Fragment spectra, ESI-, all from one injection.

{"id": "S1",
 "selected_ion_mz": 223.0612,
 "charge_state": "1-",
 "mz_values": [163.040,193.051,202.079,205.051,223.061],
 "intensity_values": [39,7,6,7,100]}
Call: Composition C11H11O5-; not identified further.
Peak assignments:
  163.040 C9H7O3- loss of C2H4O2
  193.051 C10H9O4- loss of CH2O
  205.051 C11H9O4- loss of H2O
  223.061 C11H11O5- precursor

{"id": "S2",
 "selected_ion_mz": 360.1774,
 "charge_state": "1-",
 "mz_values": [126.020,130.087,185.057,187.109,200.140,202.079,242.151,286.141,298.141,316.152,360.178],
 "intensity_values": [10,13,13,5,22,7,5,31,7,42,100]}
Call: Composition C15H26N3O7-; not identified further.
Peak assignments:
  126.020 C5H4NO3-
  130.087 C6H12NO2-
  185.057 C7H9N2O4-
  187.109 C8H15N2O3-
  200.140 C9H18N3O2-
  242.151 C11H20N3O3-
  286.141 C12H20N3O5- loss of C3H6O2
  298.141 C13H20N3O5- loss of C2H6O2
  316.152 C13H22N3O6- loss of C2H4O
  360.178 C15H26N3O7- precursor

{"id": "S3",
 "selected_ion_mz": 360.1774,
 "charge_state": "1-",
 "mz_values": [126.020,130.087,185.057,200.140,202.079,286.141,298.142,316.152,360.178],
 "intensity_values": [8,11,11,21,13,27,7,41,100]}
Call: Composition C15H26N3O7-; not identified further.
Peak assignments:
  126.020 C5H4NO3-
  130.087 C6H12NO2-
  185.057 C7H9N2O4-
  200.140 C9H18N3O2-
  286.141 C12H20N3O5- loss of C3H6O2
  316.152 C13H22N3O6- loss of C2H4O
  360.178 C15H26N3O7- precursor

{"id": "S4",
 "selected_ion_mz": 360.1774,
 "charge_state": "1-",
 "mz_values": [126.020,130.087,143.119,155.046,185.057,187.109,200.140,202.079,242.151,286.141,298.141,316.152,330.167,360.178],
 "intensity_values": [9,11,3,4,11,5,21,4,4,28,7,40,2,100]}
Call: Composition C15H26N3O7-; not identified further.
Peak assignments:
  126.020 C5H4NO3-
  130.087 C6H12NO2-
  143.119 C7H15N2O-
  155.046 C6H7N2O3-
  185.057 C7H9N2O4-
  187.109 C8H15N2O3-
  200.140 C9H18N3O2-
  242.151 C11H20N3O3-
  286.141 C12H20N3O5- loss of C3H6O2
  298.141 C13H20N3O5- loss of C2H6O2
  316.152 C13H22N3O6- loss of C2H4O
  330.167 C14H24N3O6- loss of CH2O
  360.178 C15H26N3O7- precursor

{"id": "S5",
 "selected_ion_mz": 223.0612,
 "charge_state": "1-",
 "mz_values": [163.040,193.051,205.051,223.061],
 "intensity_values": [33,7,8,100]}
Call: Composition C11H11O5-; not identified further.
Peak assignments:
  163.040 C9H7O3- loss of C2H4O2
  193.051 C10H9O4- loss of CH2O
  205.051 C11H9O4- loss of H2O
  223.061 C11H11O5- precursor

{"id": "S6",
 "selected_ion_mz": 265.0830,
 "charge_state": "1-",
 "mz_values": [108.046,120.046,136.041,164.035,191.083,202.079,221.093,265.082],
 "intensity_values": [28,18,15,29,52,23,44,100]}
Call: Ion C12H13N2O5-, likely [M-H]- of C12H14N2O5; structure open.
Peak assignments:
  108.046 C6H6NO-
  120.046 C7H6NO-
  136.041 C7H6NO2-
  164.035 C8H6NO3-
  191.083 C10H11N2O2- loss of C2H2O3
  221.093 C11H13N2O3- loss of CO2
  265.082 C12H13N2O5- precursor

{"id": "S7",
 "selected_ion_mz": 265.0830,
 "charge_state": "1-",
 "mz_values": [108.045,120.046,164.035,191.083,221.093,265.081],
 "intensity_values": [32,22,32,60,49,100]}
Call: Ion C12H13N2O5-, likely [M-H]- of C12H14N2O5; structure open.
Peak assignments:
  108.045 C6H6NO-
  120.046 C7H6NO-
  164.035 C8H6NO3-
  191.083 C10H11N2O2- loss of C2H2O3
  221.093 C11H13N2O3- loss of CO2
  265.081 C12H13N2O5- precursor

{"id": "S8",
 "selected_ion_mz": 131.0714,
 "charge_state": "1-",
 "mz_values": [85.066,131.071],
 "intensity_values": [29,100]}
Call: Composition C6H11O3-; not identified further.
Peak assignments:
  85.066 C5H9O- loss of CH2O2
  131.071 C6H11O3- precursor

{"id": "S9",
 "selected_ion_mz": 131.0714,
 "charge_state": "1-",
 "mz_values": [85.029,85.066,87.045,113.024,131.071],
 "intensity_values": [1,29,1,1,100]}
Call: Composition C6H11O3-; not identified further. Likely class: Fatty Acyls.
Peak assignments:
  85.066 C5H9O- loss of CH2O2
  87.045 C4H7O2- loss of C2H4O
  131.071 C6H11O3- precursor

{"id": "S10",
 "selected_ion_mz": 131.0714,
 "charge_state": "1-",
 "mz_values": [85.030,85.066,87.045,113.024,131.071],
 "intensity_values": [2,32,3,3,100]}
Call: Composition C6H11O3-; not identified further.
Peak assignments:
  85.030 C4H5O2- loss of C2H6O
  85.066 C5H9O- loss of CH2O2
  87.045 C4H7O2- loss of C2H4O
  131.071 C6H11O3- precursor

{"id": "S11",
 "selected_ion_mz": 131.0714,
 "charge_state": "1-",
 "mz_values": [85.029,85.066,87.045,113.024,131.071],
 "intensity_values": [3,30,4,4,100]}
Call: Composition C6H11O3-; not identified further.
Peak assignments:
  85.029 C4H5O2- loss of C2H6O
  85.066 C5H9O- loss of CH2O2
  87.045 C4H7O2- loss of C2H4O
  131.071 C6H11O3- precursor

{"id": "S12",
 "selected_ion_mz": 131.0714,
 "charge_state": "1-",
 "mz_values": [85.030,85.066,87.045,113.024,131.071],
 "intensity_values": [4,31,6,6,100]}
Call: Composition C6H11O3-; not identified further.
Peak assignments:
  85.030 C4H5O2- loss of C2H6O
  85.066 C5H9O- loss of CH2O2
  87.045 C4H7O2- loss of C2H4O
  131.071 C6H11O3- precursor

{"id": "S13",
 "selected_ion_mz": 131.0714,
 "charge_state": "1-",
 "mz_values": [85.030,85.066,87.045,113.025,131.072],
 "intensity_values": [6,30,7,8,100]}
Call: Composition C6H11O3-; not identified further.
Peak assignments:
  85.030 C4H5O2- loss of C2H6O
  85.066 C5H9O- loss of CH2O2
  87.045 C4H7O2- loss of C2H4O
  131.072 C6H11O3- precursor

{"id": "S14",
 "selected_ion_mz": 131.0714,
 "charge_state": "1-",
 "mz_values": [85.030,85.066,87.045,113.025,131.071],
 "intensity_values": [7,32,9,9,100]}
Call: Composition C6H11O3-; not identified further.
Peak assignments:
  85.030 C4H5O2- loss of C2H6O
  85.066 C5H9O- loss of CH2O2
  87.045 C4H7O2- loss of C2H4O
  131.071 C6H11O3- precursor

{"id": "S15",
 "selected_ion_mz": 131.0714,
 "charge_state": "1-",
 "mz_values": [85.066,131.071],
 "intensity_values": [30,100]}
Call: Composition C6H11O3-; not identified further.
Peak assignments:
  85.066 C5H9O- loss of CH2O2
  131.071 C6H11O3- precursor

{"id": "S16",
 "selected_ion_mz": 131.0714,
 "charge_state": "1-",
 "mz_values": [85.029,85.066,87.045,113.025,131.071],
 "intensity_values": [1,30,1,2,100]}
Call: Composition C6H11O3-; not identified further. Likely class: Fatty Acyls.
Peak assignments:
  85.029 C4H5O2- loss of C2H6O
  85.066 C5H9O- loss of CH2O2
  131.071 C6H11O3- precursor

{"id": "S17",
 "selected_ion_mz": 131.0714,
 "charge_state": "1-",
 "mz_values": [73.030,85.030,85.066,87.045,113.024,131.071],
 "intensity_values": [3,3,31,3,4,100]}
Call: Composition C6H11O3-; not identified further.
Peak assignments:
  73.030 C3H5O2- loss of C3H6O
  85.030 C4H5O2- loss of C2H6O
  85.066 C5H9O- loss of CH2O2
  87.045 C4H7O2- loss of C2H4O
  131.071 C6H11O3- precursor

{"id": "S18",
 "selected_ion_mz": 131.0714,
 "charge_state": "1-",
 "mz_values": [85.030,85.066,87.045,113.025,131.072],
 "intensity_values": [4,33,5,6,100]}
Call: Composition C6H11O3-; not identified further.
Peak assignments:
  85.030 C4H5O2- loss of C2H6O
  85.066 C5H9O- loss of CH2O2
  87.045 C4H7O2- loss of C2H4O
  131.072 C6H11O3- precursor

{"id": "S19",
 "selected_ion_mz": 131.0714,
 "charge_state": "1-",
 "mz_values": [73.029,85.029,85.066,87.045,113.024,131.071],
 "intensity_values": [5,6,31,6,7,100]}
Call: Composition C6H11O3-; not identified further.
Peak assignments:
  73.029 C3H5O2- loss of C3H6O
  85.029 C4H5O2- loss of C2H6O
  85.066 C5H9O- loss of CH2O2
  87.045 C4H7O2- loss of C2H4O
  131.071 C6H11O3- precursor

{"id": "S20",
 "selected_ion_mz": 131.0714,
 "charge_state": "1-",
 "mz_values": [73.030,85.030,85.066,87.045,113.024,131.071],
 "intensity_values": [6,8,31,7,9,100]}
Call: Composition C6H11O3-; not identified further.
Peak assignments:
  73.030 C3H5O2- loss of C3H6O
  85.030 C4H5O2- loss of C2H6O
  85.066 C5H9O- loss of CH2O2
  87.045 C4H7O2- loss of C2H4O
  131.071 C6H11O3- precursor

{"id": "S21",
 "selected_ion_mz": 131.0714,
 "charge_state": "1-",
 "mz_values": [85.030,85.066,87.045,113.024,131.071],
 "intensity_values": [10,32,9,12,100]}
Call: Composition C6H11O3-; not identified further.
Peak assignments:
  85.030 C4H5O2- loss of C2H6O
  85.066 C5H9O- loss of CH2O2
  87.045 C4H7O2- loss of C2H4O
  131.071 C6H11O3- precursor

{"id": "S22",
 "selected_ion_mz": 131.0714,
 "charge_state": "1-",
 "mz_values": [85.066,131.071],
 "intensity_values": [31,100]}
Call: Composition C6H11O3-; not identified further.
Peak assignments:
  85.066 C5H9O- loss of CH2O2
  131.071 C6H11O3- precursor

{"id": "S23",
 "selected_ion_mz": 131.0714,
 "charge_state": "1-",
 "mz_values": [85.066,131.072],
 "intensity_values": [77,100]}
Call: Composition C6H11O3-; not identified further. Likely class: Fatty Acyls.
Peak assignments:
  85.066 C5H9O- loss of CH2O2
  131.072 C6H11O3- precursor

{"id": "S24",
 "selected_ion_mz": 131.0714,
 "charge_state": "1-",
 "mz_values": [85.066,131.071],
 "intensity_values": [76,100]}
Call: Composition C6H11O3-; not identified further. Likely class: Fatty Acyls.
Peak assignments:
  85.066 C5H9O- loss of CH2O2
  131.071 C6H11O3- precursor

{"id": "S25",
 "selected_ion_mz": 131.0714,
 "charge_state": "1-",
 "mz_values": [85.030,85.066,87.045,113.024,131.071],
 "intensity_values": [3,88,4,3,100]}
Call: Composition C6H11O3-; not identified further. Likely class: Fatty Acyls.
Peak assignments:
  85.066 C5H9O- loss of CH2O2
  87.045 C4H7O2- loss of C2H4O
  131.071 C6H11O3- precursor

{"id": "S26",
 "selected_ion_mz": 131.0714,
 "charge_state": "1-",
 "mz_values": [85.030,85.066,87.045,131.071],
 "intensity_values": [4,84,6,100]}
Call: Composition C6H11O3-; not identified further. Likely class: Fatty Acyls.
Peak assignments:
  85.030 C4H5O2- loss of C2H6O
  85.066 C5H9O- loss of CH2O2
  87.045 C4H7O2- loss of C2H4O
  131.071 C6H11O3- precursor

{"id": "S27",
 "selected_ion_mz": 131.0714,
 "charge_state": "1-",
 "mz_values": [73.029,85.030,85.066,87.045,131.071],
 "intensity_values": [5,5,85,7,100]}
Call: Composition C6H11O3-; not identified further. Likely class: Fatty Acyls.
Peak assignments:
  73.029 C3H5O2- loss of C3H6O
  85.030 C4H5O2- loss of C2H6O
  85.066 C5H9O- loss of CH2O2
  87.045 C4H7O2- loss of C2H4O
  131.071 C6H11O3- precursor

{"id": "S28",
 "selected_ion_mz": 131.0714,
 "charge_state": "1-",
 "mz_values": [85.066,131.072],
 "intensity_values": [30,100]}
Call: Composition C6H11O3-; not identified further. Likely class: Fatty Acyls.
Peak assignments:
  85.066 C5H9O- loss of CH2O2
  131.072 C6H11O3- precursor

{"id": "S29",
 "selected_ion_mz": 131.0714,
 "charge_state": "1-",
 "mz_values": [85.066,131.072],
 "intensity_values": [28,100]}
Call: Composition C6H11O3-; not identified further.
Peak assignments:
  85.066 C5H9O- loss of CH2O2
  131.072 C6H11O3- precursor

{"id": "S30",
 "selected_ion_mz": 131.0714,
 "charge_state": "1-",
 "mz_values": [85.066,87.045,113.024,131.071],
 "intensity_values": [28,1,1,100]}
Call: Composition C6H11O3-; not identified further.
Peak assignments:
  85.066 C5H9O- loss of CH2O2
  87.045 C4H7O2- loss of C2H4O
  131.071 C6H11O3- precursor
